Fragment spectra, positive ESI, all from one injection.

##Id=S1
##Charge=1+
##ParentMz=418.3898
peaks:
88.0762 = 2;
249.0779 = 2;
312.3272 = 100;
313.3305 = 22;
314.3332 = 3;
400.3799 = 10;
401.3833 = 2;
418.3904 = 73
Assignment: C24H52NO4+; most likely C24H51NO4 as [M+H]+. No structure assigned. Estimated probability 0.93. RT = 20.4 min.
Peak formulas, by exact mass: 312.3272 = C20H42NO+ | 400.3799 = C24H50NO3+ (loss of H2O) | 418.3904 = C24H52NO4+ (precursor)
Candidates for C24H51NO4 [M+H]+, with the chance of each: CCCCCCCCCCCCCCCCN(CCO)CCOCCOCCO (in silico): 20% | not listed: 80%

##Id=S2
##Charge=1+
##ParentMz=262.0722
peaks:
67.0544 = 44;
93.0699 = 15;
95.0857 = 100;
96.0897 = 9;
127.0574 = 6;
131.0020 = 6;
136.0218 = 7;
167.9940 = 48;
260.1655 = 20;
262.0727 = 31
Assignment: C14H16NS2+; most likely C14H15NS2 as [M+H]+. No structure assigned. Estimated probability 0.93. RT = 20.4 min.
Peak formulas, by exact mass: 67.0544 = C5H7+ | 93.0699 = C7H9+ | 95.0857 = C7H11+ | 127.0574 = C7H11S+ | 136.0218 = C7H6NS+ | 167.9940 = C7H6NS2+ (loss of C7H10) | 262.0727 = C14H16NS2+ (precursor)

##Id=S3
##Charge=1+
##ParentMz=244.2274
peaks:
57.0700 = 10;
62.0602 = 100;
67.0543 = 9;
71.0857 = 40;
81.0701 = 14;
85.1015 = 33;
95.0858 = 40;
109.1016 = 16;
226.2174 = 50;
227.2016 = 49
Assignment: [M+H]+ of N-lauroylethanolamine (C14H29NO2); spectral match. CCCCCCCCCCCC(=O)NCCO Chain, branch and double-bond positions are not determined. RT = 20.6 min.
Peak formulas, by exact mass: 57.0700 = C4H9+ | 62.0602 = C2H8NO+ | 67.0543 = C5H7+ | 71.0857 = C5H11+ | 81.0701 = C6H9+ | 85.1015 = C6H13+ | 95.0858 = C7H11+ | 109.1016 = C8H13+ | 226.2174 = C14H28NO+ (loss of H2O) | 227.2016 = C14H27O2+ (loss of NH3)

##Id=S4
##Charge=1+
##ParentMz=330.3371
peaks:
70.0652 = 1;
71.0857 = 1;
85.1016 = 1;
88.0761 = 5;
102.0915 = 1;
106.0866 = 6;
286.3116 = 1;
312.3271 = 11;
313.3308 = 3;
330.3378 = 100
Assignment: Composition C20H44NO2+; not identified further. Estimated probability 1.00. RT = 20.3 min.
Peak formulas, by exact mass: 71.0857 = C5H11+ | 85.1016 = C6H13+ | 286.3116 = C18H40NO+ (loss of C2H4O) | 312.3271 = C20H42NO+ (loss of H2O) | 330.3378 = C20H44NO2+ (precursor)

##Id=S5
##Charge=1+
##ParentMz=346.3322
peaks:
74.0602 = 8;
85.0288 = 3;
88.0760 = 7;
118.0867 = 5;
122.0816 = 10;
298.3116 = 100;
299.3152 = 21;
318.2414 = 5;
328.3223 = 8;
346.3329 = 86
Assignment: Composition C20H44NO3+; not identified further. Estimated probability 1.00. RT = 20.5 min.
Peak formulas, by exact mass: 74.0602 = C3H8NO+ | 88.0760 = C4H10NO+ | 118.0867 = C5H12NO2+ | 122.0816 = C4H12NO3+ | 298.3116 = C19H40NO+ (loss of CH4O2) | 328.3223 = C20H42NO2+ (loss of H2O) | 346.3329 = C20H44NO3+ (precursor)
Candidates for C20H44NO3 [M]+, with the chance of each: CCCCCCCCCCCCCCCC[N+](O)(CCO)CCO (in silico): 18% | not listed: 82%

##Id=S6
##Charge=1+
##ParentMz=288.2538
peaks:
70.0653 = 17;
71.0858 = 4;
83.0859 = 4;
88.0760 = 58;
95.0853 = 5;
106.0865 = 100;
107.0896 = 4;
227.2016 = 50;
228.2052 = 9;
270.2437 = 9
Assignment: Neutral formula C16H33NO3 ([M+H]+); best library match Lauryl diethanolamide, SMILES CCCCCCCCCCCC(=O)N(CCO)CCO. Branching and double-bond position are not determined by this spectrum. RT = 19.9 min.
Peak formulas, by exact mass: 70.0653 = C4H8N+ | 71.0858 = C5H11+ | 83.0859 = C6H11+ | 88.0760 = C4H10NO+ | 95.0853 = C7H11+ | 106.0865 = C4H12NO2+ | 227.2016 = C14H27O2+ (loss of C2H7NO) | 270.2437 = C16H32NO2+ (loss of H2O)

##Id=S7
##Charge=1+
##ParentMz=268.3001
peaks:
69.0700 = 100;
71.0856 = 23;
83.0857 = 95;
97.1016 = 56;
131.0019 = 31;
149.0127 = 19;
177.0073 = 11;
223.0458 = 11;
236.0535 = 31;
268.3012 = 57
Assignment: Composition C18H38N+; not identified further. Estimated probability 1.00. RT = 21.5 min.
Peak formulas, by exact mass: 69.0700 = C5H9+ | 71.0856 = C5H11+ | 83.0857 = C6H11+ | 97.1016 = C7H13+ | 268.3012 = C18H38N+ (precursor)

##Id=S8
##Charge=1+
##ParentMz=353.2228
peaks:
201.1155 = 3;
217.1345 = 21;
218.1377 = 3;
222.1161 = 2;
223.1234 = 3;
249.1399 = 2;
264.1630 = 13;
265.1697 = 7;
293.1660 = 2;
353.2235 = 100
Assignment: Tentative composition C22H29N2O2+. Estimated probability 0.53. RT = 20.3 min.
Peak formulas, by exact mass: 201.1155 = C13H15NO+• | 217.1345 = C13H17N2O+ | 223.1234 = C15H15N2+ | 249.1399 = C17H17N2+ | 264.1630 = C18H20N2+• | 265.1697 = C18H21N2+ (loss of C4H8O2) | 293.1660 = C19H21N2O+ (loss of C3H8O) | 353.2235 = C22H29N2O2+ (precursor)

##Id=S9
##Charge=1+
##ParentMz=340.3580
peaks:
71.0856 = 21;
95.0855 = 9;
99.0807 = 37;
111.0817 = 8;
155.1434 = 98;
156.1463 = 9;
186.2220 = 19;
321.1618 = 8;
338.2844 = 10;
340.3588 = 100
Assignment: Composition C22H46NO+; not identified further. Estimated probability 0.96. RT = 20.2 min.
Peak formulas, by exact mass: 71.0856 = C5H11+ | 95.0855 = C7H11+ | 99.0807 = C6H11O+ | 111.0817 = C7H11O+ | 155.1434 = C10H19O+ | 186.2220 = C12H28N+ | 340.3588 = C22H46NO+ (precursor)

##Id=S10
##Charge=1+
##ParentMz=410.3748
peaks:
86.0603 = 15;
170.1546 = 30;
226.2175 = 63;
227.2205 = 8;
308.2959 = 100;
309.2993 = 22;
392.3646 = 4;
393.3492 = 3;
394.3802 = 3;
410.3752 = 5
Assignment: C24H48N3O2+; most likely C24H47N3O2 as [M+H]+. No structure assigned. Estimated probability 0.93. RT = 20.1 min.
Peak formulas, by exact mass: 86.0603 = C4H8NO+ | 170.1546 = C10H20NO+ | 226.2175 = C14H28NO+ | 308.2959 = C20H38NO+ | 410.3752 = C24H48N3O2+ (precursor)

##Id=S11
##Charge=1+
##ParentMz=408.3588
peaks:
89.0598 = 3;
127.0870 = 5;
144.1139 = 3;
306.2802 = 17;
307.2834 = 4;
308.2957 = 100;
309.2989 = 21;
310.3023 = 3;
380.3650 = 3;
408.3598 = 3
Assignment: C24H46N3O2+; most likely C24H45N3O2 as [M+H]+. No structure assigned. Estimated probability 0.93. RT = 21.1 min.
Peak formulas, by exact mass: 127.0870 = C6H11N2O+ | 306.2802 = C20H36NO+ | 308.2957 = C20H38NO+ | 408.3598 = C24H46N3O2+ (precursor)
Candidates for C24H45N3O2 [M+H]+, with the chance of each: CCCCCCCCC=CCCCCCCCC(=O)NCCN1CCNC(=O)C1 (in silico): 19% | not listed: 81%

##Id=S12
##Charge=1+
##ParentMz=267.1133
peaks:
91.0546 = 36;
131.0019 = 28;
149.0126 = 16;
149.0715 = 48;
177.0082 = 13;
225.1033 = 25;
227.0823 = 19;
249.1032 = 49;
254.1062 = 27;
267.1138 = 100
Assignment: C16H15N2O2+; most likely C16H14N2O2 as [M+H]+. No structure assigned. Estimated probability 0.75. RT = 20.1 min.
Peak formulas, by exact mass: 91.0546 = C7H7+ | 149.0715 = C8H9N2O+ | 225.1033 = C14H13N2O+ (loss of C2H2O) | 227.0823 = C13H11N2O2+ (loss of C3H4) | 249.1032 = C16H13N2O+ (loss of H2O) | 254.1062 = C15H14N2O2+• | 267.1138 = C16H15N2O2+ (precursor)

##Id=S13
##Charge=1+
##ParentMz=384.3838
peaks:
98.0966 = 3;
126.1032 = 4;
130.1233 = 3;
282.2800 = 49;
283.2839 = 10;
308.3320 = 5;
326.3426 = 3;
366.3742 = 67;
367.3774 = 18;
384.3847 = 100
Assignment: C24H50NO2+; most likely C24H49NO2 as [M+H]+. No structure assigned. Estimated probability 0.98. RT = 22.4 min.
Peak formulas, by exact mass: 98.0966 = C6H12N+ | 130.1233 = C7H16NO+ | 282.2800 = C18H36NO+ | 308.3320 = C21H42N+ (loss of C3H8O2) | 366.3742 = C24H48NO+ (loss of H2O) | 384.3847 = C24H50NO2+ (precursor)
Candidates for C24H49NO2 [M+H]+, with the chance of each: 1-[2-hydroxypropyl-[(Z)-octadec-9-enyl]amino]propan-2-ol, CCCCCCCCC=CCCCCCCCCN(CC(C)O)CC(C)O: 30% | 1-[1-hydroxypropyl-[(Z)-octadec-9-enyl]amino]propan-1-ol, CCCCCCCCC=CCCCCCCCCN(C(O)CC)C(O)CC: 7% | 3-[3-hydroxypropyl(octadec-1-enyl)amino]propan-1-ol, CCCCCCCCCCCCCCCCC=CN(CCCO)CCCO: 6% | not listed: 57%

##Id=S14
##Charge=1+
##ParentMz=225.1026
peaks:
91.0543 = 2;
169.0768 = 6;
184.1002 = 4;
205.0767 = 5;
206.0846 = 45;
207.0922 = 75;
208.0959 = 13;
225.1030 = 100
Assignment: Composition C14H13N2O+; not identified further. Estimated probability 1.00. RT = 19.9 min.
Peak formulas, by exact mass: 169.0768 = C11H9N2+ (loss of C3H4O) | 206.0846 = C14H10N2+• | 207.0922 = C14H11N2+ (loss of H2O) | 225.1030 = C14H13N2O+ (precursor)

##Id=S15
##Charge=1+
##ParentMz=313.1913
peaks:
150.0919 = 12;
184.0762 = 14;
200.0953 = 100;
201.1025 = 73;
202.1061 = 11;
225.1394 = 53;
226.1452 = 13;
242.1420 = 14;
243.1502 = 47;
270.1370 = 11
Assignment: Composition C19H25N2O2+; not identified further. Estimated probability 0.96. RT = 20.0 min.
Peak formulas, by exact mass: 150.0919 = C9H12NO+ | 184.0762 = C12H10NO+ | 200.0953 = C12H12N2O+• | 201.1025 = C12H13N2O+ | 225.1394 = C15H17N2+ (loss of C4H8O2) | 242.1420 = C15H18N2O+• | 243.1502 = C15H19N2O+ (loss of C4H6O) | 270.1370 = C16H18N2O2+•

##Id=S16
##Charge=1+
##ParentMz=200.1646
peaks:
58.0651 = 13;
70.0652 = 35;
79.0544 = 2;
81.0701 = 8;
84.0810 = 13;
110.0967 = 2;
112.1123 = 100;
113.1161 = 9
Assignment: C11H22NO2+; most likely C11H21NO2 as [M+H]+. No structure assigned. Estimated probability 0.99. RT = 20.9 min.
Peak formulas, by exact mass: 58.0651 = C3H8N+ | 70.0652 = C4H8N+ | 81.0701 = C6H9+ | 84.0810 = C5H10N+ | 112.1123 = C7H14N+ (loss of C4H8O2)

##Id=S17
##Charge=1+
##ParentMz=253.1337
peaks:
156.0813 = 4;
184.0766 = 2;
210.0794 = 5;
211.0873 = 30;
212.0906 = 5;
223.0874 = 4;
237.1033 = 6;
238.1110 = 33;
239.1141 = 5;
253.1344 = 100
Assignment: C16H17N2O+; most likely C16H16N2O as [M+H]+. No structure assigned. Estimated probability 0.94. RT = 22.3 min.
Peak formulas, by exact mass: 156.0813 = C11H10N+ (loss of C5H7NO) | 184.0766 = C12H10NO+ (loss of C4H7N) | 210.0794 = C13H10N2O+• | 211.0873 = C13H11N2O+ (loss of C3H6) | 223.0874 = C14H11N2O+ (loss of C2H6) | 237.1033 = C15H13N2O+ (loss of CH4) | 238.1110 = C15H14N2O+• | 253.1344 = C16H17N2O+ (precursor)

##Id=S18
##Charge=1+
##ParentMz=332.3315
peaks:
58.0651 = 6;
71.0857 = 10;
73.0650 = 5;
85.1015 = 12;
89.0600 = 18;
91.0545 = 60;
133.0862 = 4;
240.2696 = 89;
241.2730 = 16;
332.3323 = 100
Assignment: [M]+ of C23H42N: Benzyl-dimethyl-tetradecylammonium, CCCCCCCCCCCCCC[N+](C)(C)Cc1ccccc1, or an isomer much like it. Estimated probability 0.92. RT = 22.5 min.
Peak formulas, by exact mass: 58.0651 = C3H8N+ | 71.0857 = C5H11+ | 85.1015 = C6H13+ | 91.0545 = C7H7+ | 240.2696 = C16H34N+ (loss of C7H8) | 332.3323 = C23H42N+ (precursor)
Candidates for C23H42N [M]+, with the chance of each: Benzyl-dimethyl-tetradecylammonium, CCCCCCCCCCCCCC[N+](C)(C)Cc1ccccc1: 92% | not listed: 8%

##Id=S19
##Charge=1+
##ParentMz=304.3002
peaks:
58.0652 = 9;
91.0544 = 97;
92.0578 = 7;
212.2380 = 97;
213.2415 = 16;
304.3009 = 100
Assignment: [M]+ of C21H38N: Benzododecinium, CCCCCCCCCCCC[N+](C)(C)Cc1ccccc1, or an isomer much like it. Estimated probability 0.94. RT = 20.3 min.
Peak formulas, by exact mass: 58.0652 = C3H8N+ | 91.0544 = C7H7+ | 212.2380 = C14H30N+ (loss of C7H8) | 304.3009 = C21H38N+ (precursor)
Candidates for C21H38N [M]+, with the chance of each: Benzododecinium, CCCCCCCCCCCC[N+](C)(C)Cc1ccccc1: 94% | not listed: 6%

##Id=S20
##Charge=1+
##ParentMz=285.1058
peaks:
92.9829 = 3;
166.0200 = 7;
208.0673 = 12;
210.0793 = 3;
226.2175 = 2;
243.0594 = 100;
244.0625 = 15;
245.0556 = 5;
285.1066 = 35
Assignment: C16H17N2OS+; most likely C16H16N2OS as [M+H]+. No structure assigned. Estimated probability 0.98. RT = 22.6 min.
Peak formulas, by exact mass: 208.0673 = C10H12N2OS+• | 243.0594 = C13H11N2OS+ (loss of C3H6) | 285.1066 = C16H17N2OS+ (precursor)
Candidates for C16H16N2OS [M+H]+, with the chance of each: CC(C)n1c(=O)sc2cc(Nc3ccccc3)ccc21 (in silico): 12% | CCCn1c(=O)sc2cc(Nc3ccccc3)ccc21 (in silico): 3% | not listed: 85%

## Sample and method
MS platform: maXis
Preparation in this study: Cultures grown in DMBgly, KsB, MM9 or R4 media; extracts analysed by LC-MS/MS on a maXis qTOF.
Medium: R4
Run type: medium control
Title: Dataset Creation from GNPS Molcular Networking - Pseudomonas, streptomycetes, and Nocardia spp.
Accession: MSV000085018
